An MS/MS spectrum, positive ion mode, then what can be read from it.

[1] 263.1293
Mz:105.071 | rel:28.6 | ion:C8H9+ / Mz:107.087 | rel:28.3 | ion:C8H11+ / Mz:119.086 | rel:34.6 | ion:C9H11+ / Mz:121.102 | rel:28.3 / Mz:124.077 | rel:41.4 / Mz:131.086 | rel:28.5 | ion:C10H11+
Mz:133.102 | rel:36.7 / Mz:143.086 | rel:28.4 | ion:C11H11+ / Mz:147.118 | rel:29.1 | ion:C11H15+ / Mz:157.102 | rel:39.5 | ion:C12H13+ / Mz:159.081 | rel:30.9 | ion:C11H11O+ / Mz:159.118 | rel:29.9 | ion:C12H15+
Mz:161.097 | rel:42.6 | ion:C11H13O+ / Mz:175.076 | rel:30.5 | ion:C11H11O2+ (loss of C4H8O2) / Mz:175.113 | rel:48.5 | ion:C12H15O+ (loss of C3H4O3) / Mz:189.092 | rel:36.6 | ion:C12H13O2+ (loss of C3H6O2) / Mz:189.128 | rel:30.1 | ion:C13H17O+ (loss of C2H2O3) / Mz:203.107 | rel:78.2 | ion:C13H15O2+ (loss of C2H4O2)
Mz:217.123 | rel:83.1 | ion:C14H17O2+ (loss of CH2O2) / Mz:232.008 | rel:46.4 / Mz:245.117 | rel:44.2 | ion:C15H17O3+ (loss of H2O) / Mz:263.132 | rel:100.0 | ion:precursor
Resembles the [M+H]+ spectrum of Terrecyclic Acid (C=C1C(=O)CC2C3CCC(C(=O)O)C12CC3(C)C, m/z 249.1485); the precursor differs by +O -H2. Formula C15H18O4, [M+H]+. The formula is firmer than the structure. Retention 6.5 min.

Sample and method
Listed for the study as a whole: Synechococcus, environmental samples
Acquired on: Q Exactive
Method: Pos mode, MS2
Study: Dissolved organic matter and algal extract Interlab Study 2021
Accession: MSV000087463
